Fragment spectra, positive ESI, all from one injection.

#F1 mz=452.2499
strong (>30%): 139.1119 [C9H15O+] 223.1697 [C14H23O2+]
medium (5-30%): 71.0859 [C5H11+] 81.0701 [C6H9+] 85.1014 [C6H13+] 95.0856 [C7H11+] 99.0806 [C6H11O+] 113.0962 [C7H13O+] 121.1013 [C9H13+] 141.0183 [C6H5O4+] 163.1483 [C12H19+] 187.1483 [C14H19+] 205.1590 [C14H21O+] 241.1801 [C14H25O3+]
Identity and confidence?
C20H38NO10+; most likely C20H34O10 as [M+NH4]+. No structure assigned. Observed at 193 s.

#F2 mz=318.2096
strong (>30%): 81.0702 [C6H9+] 163.1484 [C12H19+] 187.1484 [C14H19+] 301.1831 [C16H29O3S+ loss of NH3]
medium (5-30%): 67.0547 [C5H7+] 93.0700 [C7H9+] 95.0857 [C7H11+] 107.0857 [C8H11+] 109.1014 [C8H13+] 121.1013 [C9H13+] 123.1170 [C9H15+] 161.1328 [C12H17+] 205.1590 [C14H21O+] 283.1726 [C16H27O2S+ loss of H2O + NH3]
What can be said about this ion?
The ion is C16H32NO3S+. Observed at 195 s.

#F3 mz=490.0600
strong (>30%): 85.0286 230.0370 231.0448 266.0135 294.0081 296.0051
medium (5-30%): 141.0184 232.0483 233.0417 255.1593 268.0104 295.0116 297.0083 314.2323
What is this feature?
No confident match or formula. Observed at 195 s.

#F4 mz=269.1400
strong (>30%): 81.0702 [C6H9+] 105.0701 [C8H9+] 107.0493 [C7H7O+] 111.0443 [C6H7O2+] 129.0548 [C6H9O3+] 131.0857 [C10H11+] 133.1013 [C10H13+] 145.1014 [C11H13+] 173.0964 [C12H13O+ loss of C2H8O4] 191.1069 [C12H15O2+ loss of C2H6O3] 215.1072 [C14H15O2+ loss of 3 H2O] 233.1176 [C14H17O3+ loss of 2 H2O] 251.1280 [C14H19O4+ loss of H2O]
medium (5-30%): 187.1120 [C13H15O+ loss of CH6O4]
What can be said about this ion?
Level 3: related to the [M+H]+ ion of Verrucarol, CC1=CC2OC3CC(O)C(C)(C2(CO)CC1)C31CO1, with +O -CH2 (+1.9793 Da). So [M+H]+ of C14H20O5. Treat the relationship as a lead only. Observed at 195 s.

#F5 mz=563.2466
strong (>30%): 199.0216 [C6H8NaO6+] 387.2151 [C21H32NaO5+]
medium (5-30%): 85.0287 [C4H5O2+] 114.0664 161.1329 [C12H17+] 181.0116 [C6H6NaO5+] 386.2909 388.2198 563.2472 [precursor]
weak (<5%): 97.0287 141.0185 387.2963 405.2243 428.2408
Best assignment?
C27H40NaO11+; most likely C27H40O11 as [M+Na]+. No structure assigned. Observed at 196 s.
Possible structures for C27H40O11 [M+Na]+ (probability): 0.16 Tetrahydroaldosterone-3-glucuronide, CC12CCC(OC3OC(C(=O)O)C(O)C(O)C3O)CC1CCC1C2C2CC3(C(O)O2)C(C(=O)CO)CCC13 | 0.12 CC12CCC(O)CC1CCC1C2C(=O)CC2(C)C1CCC2(O)C(=O)COC1OC(C(=O)O)C(O)C(O)C1O | 0.72 not listed

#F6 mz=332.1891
strong (>30%): 81.0702 [C6H9+] 95.0857 [C7H11+] 173.1328 [C13H17+] 191.1433 [C13H19O+] 201.1277 [C14H17O+] 219.1385 [C14H19O2+] 237.1489 [C14H21O3+ loss of C2H9NOS] 255.1594 [C14H23O4+ loss of C2H7NS] 315.1623 [C16H27O4S+ loss of NH3]
medium (5-30%): 121.0650 [C8H9O+] 149.1328 [C11H17+] 159.1172 [C12H15+] 209.1539 [C13H21O2+] 332.1896 [precursor]
Annotation?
The ion is C16H30NO4S+. Observed at 196 s.

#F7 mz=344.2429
strong (>30%): 85.0287 [C4H5O2+] 155.1433 [C10H19O+] 183.1382 [C11H19O2+] 344.2433 [precursor]
medium (5-30%): 58.0657 [C3H8N+] 60.0813 [C3H10N+] 81.0702 [C6H9+] 110.0714 123.1170 [C9H15+] 145.0498 [C6H9O4+] 156.0771 157.0498 [C7H9O4+] 261.0550 263.0520
What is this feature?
Level 3: CAR 11:1;O | C18H33NO5 | [M+H]+. Observed at 196 s.

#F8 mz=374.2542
strong (>30%): 85.0286 [C4H5O2+] 231.1594 [C12H23O4+] 374.2543 [precursor]
medium (5-30%): 60.0813 [C3H10N+] 144.1021 [C7H14NO2+] 149.1328 [C11H17+] 167.1433 [C11H19O+] 269.1747 [C15H25O4+] 297.1694 [C16H25O5+ loss of C3H11NO] 315.1803 [C16H27O6+ loss of C3H9N]
weak (<5%): 81.0702 [C6H9+] 83.0858 159.1172 [C12H15+] 213.1484 [C12H21O3+]
Best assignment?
Fragments are those of a acylcarnitine. Mass fits CAR 12:1;O2, C19H35NO6, as [M+H]+. Only the carbons, unsaturation and extra oxygens of the chain are known. Observed at 197 s.

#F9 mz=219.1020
strong (>30%): 145.1014 [C11H13+ loss of C2H2O3] 163.0757 [C10H11O2+ loss of C3H4O] 173.0964 [C12H13O+ loss of CH2O2] 191.1069 [C12H15O2+ loss of CO] 219.1021 [precursor]
medium (5-30%): 117.0699 [C9H9+] 155.0858 [C12H11+ loss of CH2O2 + H2O]
weak (<5%): 107.0493 [C7H7O+] 119.0857 146.0729 146.1049 164.0789 174.0997 192.1103
Which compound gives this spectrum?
The ion is C13H15O3+. Class: Phenylpropanoic acids. Observed at 198 s.

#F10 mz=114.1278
strong (>30%): 55.0549 [C4H7+ loss of C3H9N] 69.0703 [C5H9+ loss of C2H7N] 114.1279 [precursor]
medium (5-30%): 71.0296 71.0495 72.0812 [C4H10N+ loss of C3H6] 73.0652 86.0715 97.1014 [C7H13+ loss of NH3]
weak (<5%): 72.9375 80.0345 87.0443 97.0651 104.0823
What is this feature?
The ion is C7H16N+. May be an in-source fragment. Observed at 198 s.

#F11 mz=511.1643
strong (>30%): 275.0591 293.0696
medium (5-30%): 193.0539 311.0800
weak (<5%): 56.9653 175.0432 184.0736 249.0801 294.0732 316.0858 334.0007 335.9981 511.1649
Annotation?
Unknown. Observed at 199 s.

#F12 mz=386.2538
strong (>30%): 85.0287 [C4H5O2+] 386.2544 [precursor]
medium (5-30%): 60.0813 [C3H10N+] 81.0702 [C6H9+] 95.0857 [C7H11+] 119.0857 [C9H11+] 133.1013 [C10H13+] 144.1022 [C7H14NO2+] 161.1328 [C12H17+] 179.1434 [C12H19O+] 189.1276 [C13H17O+] 207.1383 [C13H19O2+] 281.1747 [C16H25O4+]
weak (<5%): 147.1171 [C11H15+]
What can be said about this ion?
CAR 13:2;O2, C20H35NO6, [M+H]+; acylcarnitine by its class-specific fragments. Observed at 199 s.

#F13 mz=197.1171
strong (>30%): 133.1014 [C10H13+ loss of CH2O2 + H2O] 151.1121 [C10H15O+ loss of CH2O2] 179.1070 [C11H15O2+ loss of H2O]
medium (5-30%): 81.0702 [C6H9+] 91.0544 [C7H7+] 93.0701 [C7H9+] 105.0701 [C8H9+ loss of C3H8O3] 107.0857 [C8H11+ loss of C3H6O3] 109.1014 [C8H13+ loss of C3H4O3] 123.1170 [C9H15+ loss of C2H2O3] 135.1170 [C10H15+ loss of CH2O3] 137.0963 [C9H13O+ loss of C2H4O2] 161.0965 [C11H13O+ loss of 2 H2O] 197.1162 [precursor]
What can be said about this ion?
C11H17O3+; most likely C11H16O3 as [M+H]+. No structure assigned. Observed at 200 s.

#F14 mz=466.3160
strong (>30%): 76.0397 [C2H6NO2+] 209.1329 [C16H17+] 319.2423 [C24H31+] 337.2528 [C24H33O+] 412.2854 [C26H38NO3+ loss of 3 H2O] 430.2955 [C26H40NO4+ loss of 2 H2O]
medium (5-30%): 148.0040 158.0813 [C7H12NO3+] 159.1172 [C12H15+] 199.1480 [C15H19+] 213.1641 [C16H21+] 227.1434 [C16H19O+] 289.1815 290.1829
Which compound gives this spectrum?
[M+H]+ of C26H43NO6. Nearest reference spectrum glycocholic acid, CC(CCC(=O)NCC(=O)O)C1CCC2C3C(O)CC4CC(O)CCC4(C)C3CC(O)C12C; the fit is partial, so an isomer is as likely. Belongs to Lipids and lipid-like molecules / Steroids and steroid derivatives. Observed at 200 s.

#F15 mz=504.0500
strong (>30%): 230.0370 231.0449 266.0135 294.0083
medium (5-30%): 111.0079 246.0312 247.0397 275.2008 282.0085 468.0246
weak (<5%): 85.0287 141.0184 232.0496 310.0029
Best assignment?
Unassigned. Observed at 200 s.

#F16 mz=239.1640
strong (>30%): 67.0547 [C5H7+] 69.0703 [C5H9+] 81.0702 [C6H9+] 93.0701 [C7H9+] 95.0857 [C7H11+] 109.1015 [C8H13+] 119.0857 [C9H11+] 133.1013 [C10H13+] 137.0965 [C9H13O+] 161.1328 [C12H17+ loss of C2H6O3] 175.1485 [C13H19+ loss of CH2O2 + H2O] 193.1016 203.1435 [C14H19O+ loss of 2 H2O] 221.1539 [C14H21O2+ loss of H2O]
What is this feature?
The ion is C14H23O3+. Observed at 201 s.

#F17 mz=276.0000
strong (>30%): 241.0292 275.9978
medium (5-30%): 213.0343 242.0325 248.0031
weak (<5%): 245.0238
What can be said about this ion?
Not annotated. Observed at 201 s.

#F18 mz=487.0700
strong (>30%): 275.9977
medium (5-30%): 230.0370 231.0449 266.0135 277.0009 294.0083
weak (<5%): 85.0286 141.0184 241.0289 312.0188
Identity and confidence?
Unassigned. Observed at 201 s.

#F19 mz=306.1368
strong (>30%): 76.0219 [C2H6NS+] 118.0322 [C4H8NOS+] 125.0963 [C8H13O+] 146.0272 [C5H8NO2S+] 180.1021 [C10H14NO2+] 200.1105 [C10H18NOS+]
medium (5-30%): 55.0184 [C3H3O+] 84.0446 [C4H6NO+] 97.1014 [C7H13+] 130.0500 [C5H8NO3+] 149.0963 [C10H13O+] 181.1056 224.1108 [C12H18NOS+ loss of CH6O4] 260.1315 [C12H22NO3S+ loss of CH2O2]
Annotation?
C13H24NO5S+; most likely C13H23NO5S as [M+H]+. No structure assigned. Class: Carboxylic acids and derivatives. Observed at 201 s.

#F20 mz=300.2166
strong (>30%): 85.0286 [C4H5O2+] 300.2167 [precursor]
medium (5-30%): 60.0813 [C3H10N+] 99.0442 [C5H7O2+] 139.1119 [C9H15O+] 241.1437 [C13H21O4+ loss of C3H9N]
weak (<5%): 69.0703 [C5H9+] 73.0287 144.1021 157.0498 157.1226 [C9H17O2+]
What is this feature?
Fragments are those of a acylcarnitine. Mass fits CAR 9:1, C16H29NO4, as [M+H]+. Observed at 201 s.

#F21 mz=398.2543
strong (>30%): 85.0286 [C4H5O2+] 398.2543 [precursor]
medium (5-30%): 60.0814 [C3H10N+] 81.0702 [C6H9+] 95.0856 [C7H11+] 117.0700 [C9H9+] 131.0857 [C10H11+] 135.0806 [C9H11O+] 144.1022 [C7H14NO2+] 173.1328 [C13H17+] 183.1171 [C14H15+] 191.1433 [C13H19O+] 201.1276 [C14H17O+] 219.1384 [C14H19O2+]
What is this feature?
acylcarnitine; CAR 14:3;O2; C21H35NO6; [M+H]+. Observed at 201 s.

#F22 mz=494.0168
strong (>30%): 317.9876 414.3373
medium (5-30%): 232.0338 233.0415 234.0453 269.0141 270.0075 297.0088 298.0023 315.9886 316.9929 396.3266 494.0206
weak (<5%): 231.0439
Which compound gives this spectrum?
No annotation. Observed at 201 s.

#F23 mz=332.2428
strong (>30%): 85.0286 [C4H5O2+] 332.2432 [precursor]
medium (5-30%): 60.0813 [C3H10N+] 69.0703 [C5H9+] 145.0497 [C6H9O4+] 153.1276 [C10H17O+] 248.0286 249.0364
weak (<5%): 103.0391 [C4H7O3+] 135.1170 [C10H15+] 144.1020 250.0396 255.1591 [C14H23O4+ loss of C3H11NO] 286.0026
Which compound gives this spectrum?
acylcarnitine; CAR 10:0;O; C17H33NO5; [M+H]+. Observed at 202 s.

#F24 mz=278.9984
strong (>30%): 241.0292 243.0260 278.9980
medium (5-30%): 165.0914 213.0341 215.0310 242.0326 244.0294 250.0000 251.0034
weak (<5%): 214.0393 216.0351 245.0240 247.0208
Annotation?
Unknown. Observed at 203 s.

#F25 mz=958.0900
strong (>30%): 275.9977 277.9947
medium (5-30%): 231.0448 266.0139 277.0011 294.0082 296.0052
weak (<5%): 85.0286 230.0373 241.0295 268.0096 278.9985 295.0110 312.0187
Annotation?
Unassigned. Observed at 203 s.

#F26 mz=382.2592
strong (>30%): 85.0286 [C4H5O2+] 382.2593 [precursor]
medium (5-30%): 60.0813 [C3H10N+] 79.0545 [C6H7+] 81.0701 [C6H9+] 95.0857 [C7H11+] 109.1013 [C8H13+] 119.0857 [C9H11+] 144.1021 [C7H14NO2+] 145.1013 [C11H13+] 161.1327 [C12H17+] 163.1119 [C11H15O+] 185.1327 [C14H17+] 239.1644 [C14H23O3+]
Best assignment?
Fragments are those of a acylcarnitine. Mass fits CAR 14:3;O, C21H35NO5, as [M+H]+. Observed at 203 s.

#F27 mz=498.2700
strong (>30%): 141.0184 [C6H5O4+] 251.1796 [C19H23+] 269.1901 [C19H25O+] 287.2004 [C19H27O2+]
medium (5-30%): 81.0702 [C6H9+] 162.1128 [C7H16NO3+] 195.1170 [C15H15+] 199.1484 [C15H19+] 211.1485 [C16H19+] 213.1640 [C16H21+] 231.1747 [C16H23O+] 270.1935 288.2037 305.2106 [C19H29O3+]
Which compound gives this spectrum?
C25H40NO9+; most likely C25H36O9 as [M+NH4]+. No structure assigned. Class: Steroids and steroid derivatives. Observed at 203 s.
Possible structures for C25H36O9 [M+NH4]+ (probability): 0.10 11-Oxo-androsterone glucuronide, CC12CC(=O)C3C(CCC4CC(OC5OC(C(=O)O)C(O)C(O)C5O)CCC43C)C1CCC2=O | 0.90 not listed

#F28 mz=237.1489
strong (>30%): 135.0806 [C9H11O+] 181.0861 [C10H13O3+ loss of C4H8]
medium (5-30%): 95.0856 [C7H11+] 109.1013 [C8H13+] 177.1277 [C12H17O+ loss of C2H4O2] 237.1488 [precursor]
weak (<5%): 81.0701 107.0857 121.1013 [C9H13+] 159.1172 161.0600 182.0895 191.1432 219.1387
What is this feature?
The ion is C14H21O3+. Observed at 204 s.

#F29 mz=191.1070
strong (>30%): 117.0700 [C9H9+ loss of C3H6O2] 131.0857 [C10H11+ loss of C2H4O2] 145.1014 [C11H13+ loss of CH2O2] 191.1069 [precursor]
medium (5-30%): 59.0497 [C3H7O+] 91.0544 [C7H7+] 105.0701 [C8H9+ loss of C4H6O2] 107.0493 [C7H7O+ loss of C5H8O] 119.0858 [C9H11+ loss of C3H4O2] 146.0603 147.0809 [C10H11O+ loss of C2H4O] 163.0756 [C10H11O2+ loss of C2H4] 163.1121 [C11H15O+ loss of CO] 173.0963 [C12H13O+ loss of H2O]
Annotation?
The ion is C12H15O2+. Observed at 204 s.

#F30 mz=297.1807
strong (>30%): 130.0501 [C5H8NO3+]
medium (5-30%): 67.0547 [C5H7+] 81.0702 [C6H9+] 83.0606 [C4H7N2+] 84.0446 [C4H6NO+] 101.0711 [C4H9N2O+] 109.1014 [C8H13+] 129.0660 [C5H9N2O2+] 133.1013 [C10H13+] 147.0766 [C5H11N2O3+] 151.1120 [C10H15O+] 277.9948 278.9981 279.9919
Best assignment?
C15H25N2O4+; most likely C15H24N2O4 as [M+H]+. No structure assigned. Class: Carboxylic acids and derivatives. Observed at 204 s.

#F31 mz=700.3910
strong (>30%): 126.0551 [C6H8NO2+] 138.0551 [C7H8NO2+] 168.0658 [C8H10NO3+] 186.0763 [C8H12NO4+] 204.0870 [C8H14NO5+]
medium (5-30%): 81.0702 [C6H9+] 84.0446 [C4H6NO+] 135.1170 [C10H15+] 144.0657 [C6H10NO3+] 222.0977 [C8H16NO6+] 285.2577 [C21H33+]
weak (<5%): 95.0856 [C7H11+] 98.0601 [C5H8NO+] 149.1328 [C11H17+]
Identity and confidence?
The ion is C35H58NO13+. Class: Steroids and steroid derivatives. Observed at 205 s.

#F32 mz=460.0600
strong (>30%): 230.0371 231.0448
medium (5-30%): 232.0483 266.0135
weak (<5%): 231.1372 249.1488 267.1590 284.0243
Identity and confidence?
Unknown. Observed at 206 s.

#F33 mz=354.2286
strong (>30%): 133.1013 [C10H13+] 151.1120 [C10H15O+] 354.2282 [precursor]
medium (5-30%): 60.0813 [C3H10N+] 67.0547 [C5H7+] 79.0545 [C6H7+] 81.0702 [C6H9+] 85.0286 [C4H5O2+] 91.0544 [C7H7+] 95.0857 [C7H11+] 105.0701 [C8H9+] 107.0857 [C8H11+] 123.1170 [C9H15+] 197.0811 [C10H13O4+]
What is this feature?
Level 3: CAR 12:3;O | C19H31NO5 | [M+H]+. The places of the oxygens and of any double bond are not determined. Observed at 206 s.

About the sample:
Organism: Homo sapiens
Instrument: Q Exactive
Preparation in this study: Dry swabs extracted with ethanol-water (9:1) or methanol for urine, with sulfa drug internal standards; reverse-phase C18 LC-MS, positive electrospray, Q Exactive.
Clinical group: healthy
Material: urine
Extract: methanol
Method: C18 positive ESI, Q Exactive
Study: Amerindians UrbanizationGradient
Tags: feces, urine, skin, urban
